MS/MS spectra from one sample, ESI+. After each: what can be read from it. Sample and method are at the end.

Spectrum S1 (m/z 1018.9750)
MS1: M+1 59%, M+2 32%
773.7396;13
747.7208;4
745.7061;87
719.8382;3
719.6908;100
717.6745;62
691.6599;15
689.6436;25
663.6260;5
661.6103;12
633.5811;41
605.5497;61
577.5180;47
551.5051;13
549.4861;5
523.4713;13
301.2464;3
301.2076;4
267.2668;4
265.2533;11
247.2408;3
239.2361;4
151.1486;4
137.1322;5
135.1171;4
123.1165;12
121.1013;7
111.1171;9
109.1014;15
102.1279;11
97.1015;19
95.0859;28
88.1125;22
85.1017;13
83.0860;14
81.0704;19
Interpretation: Composition C65H128NO6+; not identified further. Likely class: Glycerolipids. Elutes at 18.2 min. CE 25.
Peaks: 773.7396 = C51H97O4+ | 747.7208 = C49H95O4+ | 745.7061 = C49H93O4+ | 719.6908 = C47H91O4+ | 717.6745 = C47H89O4+ | 691.6599 = C45H87O4+ | 689.6436 = C45H85O4+ | 633.5811 = C41H77O4+ | 605.5497 = C39H73O4+ | 577.5180 = C37H69O4+ | 265.2533 = C18H33O+ | 151.1486 = C11H19+ | 137.1322 = C10H17+ | 135.1171 = C10H15+ | 123.1165 = C9H15+ | 121.1013 = C9H13+ | 111.1171 = C8H15+ | 109.1014 = C8H13+ | 97.1015 = C7H13+ | 95.0859 = C7H11+ | 85.1017 = C6H13+ | 83.0860 = C6H11+ | 81.0704 = C6H9+

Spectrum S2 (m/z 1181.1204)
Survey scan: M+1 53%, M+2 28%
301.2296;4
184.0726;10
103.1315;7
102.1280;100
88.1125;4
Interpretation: Not annotated. Elutes at 18.2 min. CE 25.

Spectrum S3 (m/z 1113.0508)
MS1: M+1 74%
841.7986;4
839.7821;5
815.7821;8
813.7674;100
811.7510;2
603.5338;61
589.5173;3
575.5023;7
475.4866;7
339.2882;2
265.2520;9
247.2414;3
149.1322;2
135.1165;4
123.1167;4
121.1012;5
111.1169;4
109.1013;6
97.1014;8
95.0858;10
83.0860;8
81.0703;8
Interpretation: Ion C72H138NO6+, likely [M+NH4]+ of C72H134O6; structure open. Likely class: Glycerolipids. Elutes at 18.3 min. CE 25.
Peaks: 813.7674 = C54H101O4+ | 475.4866 = C33H63O+ | 265.2520 = C18H33O+ | 135.1165 = C10H15+ | 121.1012 = C9H13+ | 111.1169 = C8H15+ | 109.1013 = C8H13+ | 97.1014 = C7H13+ | 95.0858 = C7H11+ | 83.0860 = C6H11+ | 81.0703 = C6H9+

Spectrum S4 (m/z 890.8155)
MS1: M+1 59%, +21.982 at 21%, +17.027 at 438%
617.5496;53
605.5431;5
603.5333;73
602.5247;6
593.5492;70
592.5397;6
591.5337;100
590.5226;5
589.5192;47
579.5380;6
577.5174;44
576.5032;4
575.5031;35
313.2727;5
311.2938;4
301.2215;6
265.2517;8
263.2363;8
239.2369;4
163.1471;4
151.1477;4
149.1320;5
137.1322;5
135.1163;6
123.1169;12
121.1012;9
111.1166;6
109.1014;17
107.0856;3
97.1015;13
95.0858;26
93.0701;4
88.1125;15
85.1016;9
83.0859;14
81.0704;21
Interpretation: Composition C56H108NO6+; not identified further. Likely class: Glycerolipids. Elutes at 18.4 min. CE 25.
Peaks: 617.5496 = C40H73O4+ | 603.5333 = C39H71O4+ | 593.5492 = C38H73O4+ | 591.5337 = C38H71O4+ | 589.5192 = C38H69O4+ | 579.5380 = C37H71O4+ | 575.5031 = C37H67O4+ | 311.2938 = C20H39O2+ | 263.2363 = C18H31O+ | 239.2369 = C16H31O+ | 149.1320 = C11H17+ | 137.1322 = C10H17+ | 135.1163 = C10H15+ | 123.1169 = C9H15+ | 121.1012 = C9H13+ | 111.1166 = C8H15+ | 109.1014 = C8H13+ | 97.1015 = C7H13+ | 95.0858 = C7H11+ | 93.0701 = C7H9+ | 85.1016 = C6H13+ | 83.0859 = C6H11+ | 81.0704 = C6H9+

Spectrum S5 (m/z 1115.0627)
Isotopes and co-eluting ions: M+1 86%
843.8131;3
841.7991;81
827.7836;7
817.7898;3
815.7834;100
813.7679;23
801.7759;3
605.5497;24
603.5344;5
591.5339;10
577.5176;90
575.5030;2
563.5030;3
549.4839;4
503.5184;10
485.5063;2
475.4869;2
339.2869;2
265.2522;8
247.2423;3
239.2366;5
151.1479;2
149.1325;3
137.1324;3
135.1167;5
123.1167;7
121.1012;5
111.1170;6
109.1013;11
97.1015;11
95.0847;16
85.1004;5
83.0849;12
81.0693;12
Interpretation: Ion C72H140NO6+, likely [M+NH4]+ of C72H136O6; structure open. Likely class: Glycerolipids. Elutes at 18.5 min. CE 25.
Peaks: 841.7991 = C56H105O4+ | 827.7836 = C55H103O4+ | 815.7834 = C54H103O4+ | 813.7679 = C54H101O4+ | 503.5184 = C35H67O+ | 265.2522 = C18H33O+ | 239.2366 = C16H31O+ | 135.1167 = C10H15+ | 123.1167 = C9H15+ | 121.1012 = C9H13+ | 111.1170 = C8H15+ | 109.1013 = C8H13+ | 97.1015 = C7H13+ | 85.1004 = C6H13+ | 83.0849 = C6H11+ | 81.0693 = C6H9+

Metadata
Mass spectrometer: Thermo Q Exactive Plus Orbitrap
Sample: run type: pooled QC; method: positive mode, reversed phase C18; material: Liver; chromatography: Reversed phase; ACQUITY UPLC CSH C18 (100 x 2.1mm,1.7um)
Study: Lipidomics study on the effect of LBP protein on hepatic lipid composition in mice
